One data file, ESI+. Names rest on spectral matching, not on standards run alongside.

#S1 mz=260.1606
144.0658 999 C6H10NO3+
161.0924 897 C6H13N2O3+
72.0812 775 C4H10N+
84.0446 454 C4H6NO+
260.1612 125 C11H22N3O4+ precursor
86.0966 124 C5H12N+
84.0810 73 C5H10N+
243.1342 62 C11H19N2O4+
143.1183 58 C7H15N2O+
116.0708 54 C5H10NO2+
Ion C11H22N3O4+, likely [M+H]+ of C11H21N3O4; structure open. Likely class: Carboxylic acids and derivatives. (p = 1.00). Retention time: 171 s.
Candidates for C11H21N3O4 [M+H]+, with the chance of each: COC(=O)C(CCC(N)=O)NC(=O)C(N)C(C)C (in silico): 14% | other: 86%

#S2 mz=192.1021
121.0286 999 C7H5O2+
192.1021 467 C11H14NO2+ precursor
100.0758 184 C5H10NO+
146.0813 176
102.0551 88 C4H8NO2+
146.0603 79 C9H8NO+
76.0396 76 C2H6NO2+
148.0759 57 C9H10NO+
147.0682 41
146.0451 39
Ion formula C11H14NO2+; adduct and structure open. (p = 0.99). Retention time: 173 s.

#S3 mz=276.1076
138.0552 999 C7H8NO2+
126.0551 483 C6H8NO2+
84.0446 396 C4H6NO+
144.0657 212 C6H10NO3+
168.0658 145 C8H10NO3+
96.0445 128 C5H6NO+
186.0763 89 C8H12NO4+
98.0602 80 C5H8NO+
276.1086 44 C11H18NO7+ precursor
97.0286 38
Ion formula C11H18NO7+; adduct and structure open. Likely class: Organooxygen compounds. (p = 1.00). Retention time: 175 s.

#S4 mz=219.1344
156.0658 999 C7H10NO3+
86.0966 875 C5H12N+
132.1021 661 C6H14NO2+
173.1288 448 C8H17N2O2+
130.0501 340 C5H8NO3+
84.0446 336 C4H6NO+
128.0708 235 C6H10NO2+
112.0758 219 C6H10NO+
173.0925 152 C7H13N2O3+
219.1336 117 C9H19N2O4+ precursor
Ion C9H19N2O4+, likely [M+H]+ of C9H18N2O4; structure open. Likely class: Carboxylic acids and derivatives. (p = 0.99). Retention time: 167 s.

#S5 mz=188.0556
142.0501 999 C6H8NO3+
128.0708 353
114.0552 341 C5H8NO2+
170.0450 210 C7H8NO4+
102.0551 196 C4H8NO2+
87.0442 151 C4H7O2+
146.0813 83
170.0814 80
142.0864 71
188.0563 61 C7H10NO5+ precursor
Ion formula C7H10NO5+; adduct and structure open. Likely class: Carboxylic acids and derivatives. (p = 0.99). Retention time: 191 s.
Candidates for C7H9NO5 [M+H]+, with the chance of each: Macpca, O=C(O)CC(=O)NC1(C(=O)O)CC1: 22% | other: 78%

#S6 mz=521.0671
98.9843 999 H4O4P+
243.0268 350 C6H12O8P+
109.0286 334 C6H5O2+
127.0391 269 C6H7O3+
261.0372 201 C6H14O9P+
85.0286 167 C4H5O2+
161.0125 144 C2H11O4P2+
145.0497 128 C6H9O4+
81.0337 110 C5H5O+
205.0022 95 C3H11O6P2+
Ion formula C12H27O18P2+; adduct and structure open. Likely class: Organooxygen compounds. (p = 0.99). Retention time: 187 s.

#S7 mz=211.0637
120.9956 999 C3H5O3S+
193.0531 807 C7H13O4S+
211.0633 291 C7H15O5S+ precursor
105.0370 269 C4H9OS+
93.0007 193 C2H5O2S+
147.0476 187 C6H11O2S+
87.0265 171 C4H7S+
73.0288 124 C3H5O2+
89.0235 124 C3H5O3+
102.9850 106 C3H3O2S+
Ion C7H15O5S+, likely [M+H]+ of C7H14O5S; structure open. (p = 0.91). Retention time: 184 s.

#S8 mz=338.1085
111.0443 999 C6H7O2+
320.0979 495 C12H18NO9+
302.0870 433 C12H16NO8+
226.0715 385 C10H12NO5+
84.0446 340 C4H6NO+
208.0609 317 C10H10NO4+
134.0602 283 C8H8NO+
112.0507 277
162.0553 235 C9H8NO2+
274.0923 230 C11H16NO7+
Ion formula C12H20NO10+; adduct and structure open. Likely class: Carboxylic acids and derivatives. (p = 1.00). Retention time: 180 s.

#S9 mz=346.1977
72.0812 999 C4H10N+
171.1495 477 C9H19N2O+
199.1444 210 C10H19N2O2+
148.0606 130 C5H10NO4+
247.1292 67 C10H19N2O5+
166.0502 66 C8H8NO3+
184.0607 65 C8H10NO4+
130.0500 35
84.0446 30
70.0655 21
Ion C15H28N3O6+, likely [M+H]+ of C15H27N3O6; structure open. Likely class: Polypeptides. (p = 1.00). Retention time: 169 s.
Candidates for C15H27N3O6 [M+H]+, with the chance of each: Val-Val-Glu, CC(C)C(N)C(=O)NC(C(=O)NC(CCC(=O)O)C(=O)O)C(C)C: 55% | other: 45%

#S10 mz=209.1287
121.0286 999 C7H5O2+
192.1022 451 C11H14NO2+
72.0812 211 C4H10N+
127.0391 170
209.1288 136 C11H17N2O2+ precursor
84.0810 55 C5H10N+
89.1075 54 C4H13N2+
110.0364 37
99.0442 34
81.0338 30
Ion formula C11H17N2O2+; adduct and structure open. Likely class: Benzene and substituted derivatives. (p = 1.00). Retention time: 190 s.

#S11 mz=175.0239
101.0235 999 C4H5O3+
83.0130 861 C4H3O2+
129.0184 217 C5H5O4+
157.0135 159 C6H5O5+
139.0028 112
111.0078 100 C5H3O3+
70.0655 95
175.0247 59 C6H7O6+ precursor
73.0288 51 C3H5O2+
85.0286 49 C4H5O2+
Ion formula C6H7O6+; adduct and structure open. (p = 1.00). Retention time: 172 s.

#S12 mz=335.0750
98.9843 999 H4O4P+
261.0371 194 C6H14O9P+
173.0212 193 C3H10O6P+
109.0286 156 C6H5O2+
81.0338 126 C5H5O+
85.0286 65 C4H5O2+
335.0739 64 C9H20O11P+ precursor
163.0604 47 C6H11O5+
127.0391 33
116.9949 26
Ion C9H20O11P+, likely [M+H]+ of C9H19O11P; structure open. Likely class: Glycerophospholipids. (p = 1.00). Retention time: 182 s.
Candidates for C9H19O11P [M+H]+, with the chance of each: Glycerylphosphoinositol, O=P(O)(OCC(O)CO)OC1C(O)C(O)C(O)C(O)C1O: 39% | O=P(O)(OCC(O)CO)OC1OC(CO)C(O)C(O)C1O: 4% | O=P(O)(OC(CO)CO)OC1C(O)C(O)C(O)C(O)C1O (in silico): 3% | other: 54%

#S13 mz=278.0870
86.0602 999 C4H8NO+
242.0663 609 C10H12NO6+
196.0607 497 C9H10NO4+
84.0446 470 C4H6NO+
224.0559 365 C10H10NO5+
148.0606 296 C5H10NO4+
150.0552 294 C8H8NO2+
260.0764 265 C10H14NO7+
178.0501 245 C9H8NO3+
130.0501 223 C5H8NO3+
Ion formula C10H16NO8+; adduct and structure open. Likely class: Carboxylic acids and derivatives. (p = 1.00). Retention time: 186 s.

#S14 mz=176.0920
70.0655 999 C4H8N+
130.0865 950 C6H12NO2+
71.0495 842 C4H7O+
88.0759 581 C4H10NO+
134.0814 412 C5H12NO3+
117.0549 111 C5H9O3+
176.0921 86 C7H14NO4+ precursor
116.0708 59 C5H10NO2+
99.0443 47 C5H7O2+
100.0758 46 C5H10NO+
Ion C7H14NO4+, likely [M+H]+ of C7H13NO4; structure open. (p = 0.99). Retention time: 178 s.
Candidates for C7H13NO4 [M+H]+, with the chance of each: 5-acetamido-2-hydroxypentanoic acid, CC(=O)NCCCC(O)C(=O)O: 11% | 2-acetamido-5-hydroxypentanoic acid, CC(=O)NC(CCCO)C(=O)O (in silico): 7% | other: 82%

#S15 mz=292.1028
142.0501 999 C6H8NO3+
114.0551 856 C5H8NO2+
84.0446 398 C4H6NO+
160.0607 384 C6H10NO4+
96.0445 355 C5H6NO+
170.0449 248 C7H8NO4+
188.0014 229
132.0115 217
83.0606 204
246.0981 191 C10H16NO6+
Ion formula C11H18NO8+; adduct and structure open. Likely class: Carboxylic acids and derivatives. (p = 0.96). Retention time: 173 s.

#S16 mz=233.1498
72.0812 999 C4H10N+
134.0813 759 C5H12NO3+
116.0708 314 C5H10NO2+
74.0604 220 C3H8NO+
130.0501 204 C5H8NO3+
84.0446 124 C4H6NO+
144.0658 82 C6H10NO3+
102.0551 64 C4H8NO2+
104.0707 52 C4H10NO2+
215.1391 45 C10H19N2O3+
Ion C10H21N2O4+, likely [M+H]+ of C10H20N2O4; structure open. Likely class: Carboxylic acids and derivatives. (p = 0.96). Retention time: 171 s.
Candidates for C10H20N2O4 [M+H]+, with the chance of each: COC(=O)C(NC(=O)C(N)C(C)C)C(C)O (in silico): 20% | other: 80%

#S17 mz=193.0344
129.0183 999 C5H5O4+
139.0027 472
157.0135 281 C6H5O5+
111.0078 216 C5H3O3+
87.0078 57 C3H3O3+
120.9955 54
115.0027 50 C4H3O4+
147.0292 42 C5H7O5+
147.0472 24
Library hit: Citric acid; C6H8O7; [M+H]+; O=C(O)CC(O)(CC(=O)O)C(=O)O. Class: Organic acids and derivatives / Carboxylic acids and derivatives. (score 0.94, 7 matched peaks). Retention time: 184 s.

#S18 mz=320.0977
111.0442 999 C6H7O2+
84.0446 392 C4H6NO+
226.0713 310 C10H12NO5+
208.0607 274 C10H10NO4+
134.0602 270 C8H8NO+
274.0924 205 C11H16NO7+
320.0976 194 C12H18NO9+ precursor
162.0552 189 C9H8NO2+
173.1288 172
302.0869 166 C12H16NO8+
Ion formula C12H18NO9+; adduct and structure open. (p = 0.92). Retention time: 183 s.

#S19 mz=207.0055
109.0286 999 C6H5O2+
81.0338 794 C5H5O+
127.0391 215 C6H7O3+
98.9843 178 H4O4P+
99.0442 146 C5H7O2+
207.0058 128 C6H8O6P+ precursor
90.0551 29
188.9951 29
179.0106 21
Ion formula C6H8O6P+; adduct and structure open. (p = 1.00). Retention time: 185 s.

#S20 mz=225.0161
109.0286 999 C6H5O2+
98.9843 799 H4O4P+
127.0391 789 C6H7O3+
81.0338 734 C5H5O+
225.0166 406 C6H10O7P+ precursor
179.0341 190
99.0442 176 C5H7O2+
207.0059 83 C6H8O6P+
97.0285 77 C5H5O2+
85.0287 62 C4H5O2+
Ion formula C6H10O7P+; adduct and structure open. (p = 0.96). Retention time: 187 s.
Candidates, with the chance of each: O=P1(O)OCC2OC(O)C(O)C(O)C2O1 as [M+H-H2O]+: 6% | O=C1C=CC(C(O)COP(=O)(O)O)O1 as [M+H]+: 4% | O=C1COP(=O)(O)OCC(O)C(O)C1O as [M+H-H2O]+: 4% | other: 86%

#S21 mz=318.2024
86.0966 999 C5H12N+
72.0812 590 C4H10N+
185.1651 325 C10H21N2O+
197.1288 148 C10H17N2O2+
171.1495 136 C9H19N2O+
213.1600 114 C11H21N2O2+
157.1337 103 C8H17N2O+
84.0446 94 C4H6NO+
215.1395 58 C10H19N2O3+
199.1445 54 C10H19N2O2+
Ion C14H28N3O5+, likely [M+H]+ of C14H27N3O5; structure open. Likely class: Polypeptides. (p = 0.95). Retention time: 189 s.
Candidates for C14H27N3O5 [M+H]+, with the chance of each: Val-Ile-Ser, CCC(C)C(NC(=O)C(N)C(C)C)C(=O)NC(CO)C(=O)O: 13% | Val-Leu-Ser, CC(C)CC(NC(=O)C(N)C(C)C)C(=O)NC(CO)C(=O)O: 6% | Ile-Val-Ser, CCC(C)C(N)C(=O)NC(C(=O)NC(CO)C(=O)O)C(C)C: 6% | Leu-Val-Ser, CC(C)CC(N)C(=O)NC(C(=O)NC(CO)C(=O)O)C(C)C: 3% | other: 72%

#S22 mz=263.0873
136.0395 999 C7H6NO2+
84.0446 984 C4H6NO+
130.0501 736 C5H8NO3+
160.0430 631
134.0449 393 C4H8NO4+
182.0451 374 C8H8NO4+
100.0217 322
116.0344 317 C4H6NO3+
164.0345 266 C8H6NO3+
228.0507 265 C9H10NO6+
Ion C9H15N2O7+, likely [M+H]+ of C9H14N2O7; structure open. Likely class: Carboxylic acids and derivatives. (p = 0.98). Retention time: 171 s.
Candidates for C9H14N2O7 [M+H]+, with the chance of each: NC(=O)CCC(NC(=O)C(O)CC(=O)O)C(=O)O (in silico): 16% | NC(CCC(=O)O)C(=O)NC(CC(=O)O)C(=O)O: 7% | other: 77%

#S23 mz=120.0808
120.0809 999 C8H10N+ precursor
103.0544 382 C8H7+
74.0604 114
93.0700 104 C7H9+
91.0544 39 C7H7+
102.0551 37
95.0493 30
118.0650 11
92.0496 8
111.0442 8
Ion formula C8H10N+; adduct and structure open. Possibly formed in the source. (p = 1.00). Retention time: 173 s.

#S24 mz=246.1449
86.0966 999 C5H12N+
166.0865 784 C9H12NO2+
141.1024 693 C7H13N2O+
143.1181 669 C7H15N2O+
212.0921 608
87.0555 473 C3H7N2O+
187.1080 411 C8H15N2O3+
110.0238 410 C5H4NO2+
229.1186 273 C10H17N2O4+
113.1074 259 C6H13N2+
Ion C10H20N3O4+, likely [M+H]+ of C10H19N3O4; structure open. Likely class: Carboxylic acids and derivatives. (p = 0.96). Retention time: 188 s.

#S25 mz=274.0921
130.0501 999 C5H8NO3+
97.0286 842 C5H5O2+
238.0714 507 C11H12NO5+
84.0446 379 C4H6NO+
142.0501 227 C6H8NO3+
192.0658 225 C10H10NO3+
114.0551 193 C5H8NO2+
109.0286 177 C6H5O2+
256.0819 176 C11H14NO6+
144.1022 173 C7H14NO2+
Ion formula C11H16NO7+; adduct and structure open. Likely class: Carboxylic acids and derivatives. (p = 0.99). Retention time: 166 s.
Candidates for C11H17NO8 [M+H-H2O]+, with the chance of each: N-Fructosyl pyroglutamate, O=C(O)C1CCC(=O)N1CC1(O)OC(CO)C(O)C1O: 12% | O=C(O)C1CCC(=O)N1CC1(O)OCC(O)C(O)C1O: 7% | O=C(CN1C(=O)CCC1C(=O)O)C(O)C(O)C(O)CO: 4% | other: 77%

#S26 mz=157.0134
83.0130 999 C4H3O2+
85.0286 598 C4H5O2+
129.0184 447 C5H5O4+
86.0966 291
157.0136 270 C6H5O5+ precursor
111.0078 213 C5H3O3+
101.0235 171 C4H5O3+
71.0131 145 C3H3O2+
72.0812 113
113.0235 107 C5H5O3+
Formula only (level 4): ion C6H5O5+; adduct uncertain. Retention time: 172 s.

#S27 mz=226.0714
97.0286 999 C5H5O2+
130.0501 593 C5H8NO3+
84.0447 562 C4H6NO+
180.0659 537 C9H10NO3+
226.0715 320 C10H12NO5+ precursor
152.0709 234 C8H10NO2+
162.0553 161 C9H8NO2+
114.0552 109 C5H8NO2+
208.0608 88 C10H10NO4+
134.0602 85 C8H8NO+
Ion formula C10H12NO5+; adduct and structure open. Likely class: Carboxylic acids and derivatives. (p = 1.00). Retention time: 176 s.

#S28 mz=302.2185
302.2184 999 C13H28N5O3+ precursor
86.0966 641 C5H12N+
140.0344 472 C6H6NO3+
70.0655 462 C4H8N+
172.1083 372 C7H14N3O2+
130.0864 203 C6H12NO2+
156.1134 181 C7H14N3O+
215.1395 145 C10H19N2O3+
157.0975 113 C7H13N2O2+
285.1917 76 C13H25N4O3+
Ion C13H28N5O3+, likely [M+H]+ of C13H27N5O3; structure open. Likely class: Carboxylic acids and derivatives. (p = 0.96). Retention time: 196 s.

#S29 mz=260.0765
196.0607 999 C9H10NO4+
242.0663 614 C10H12NO6+
168.0658 601 C8H10NO3+
86.0966 554
87.0442 445 C4H7O2+
84.0446 404 C4H6NO+
242.1502 384
86.0602 314 C4H8NO+
128.0343 230 C5H6NO3+
83.0606 224
Ion formula C10H14NO7+; adduct and structure open. (p = 1.00). Retention time: 187 s.

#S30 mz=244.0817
130.0501 999 C5H8NO3+
97.0286 814 C5H5O2+
226.0714 464 C10H12NO5+
84.0446 458 C4H6NO+
180.0658 407 C9H10NO3+
152.0709 142 C8H10NO2+
162.0553 114 C9H8NO2+
114.0551 92 C5H8NO2+
244.0811 77 C10H14NO6+ precursor
142.0502 76 C6H8NO3+
Ion C10H14NO6+, likely [M+H]+ of C10H13NO6; structure open. Likely class: Carboxylic acids and derivatives. (p = 0.98). Retention time: 176 s.

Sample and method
Species: Solanum lycopersicum
Acquired on: Q Exactive
Extract: methanol-water (1:1)
Method: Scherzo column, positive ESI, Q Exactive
Material: Endocarp
Dataset: Tomato Endophyte Positive Mode
MassIVE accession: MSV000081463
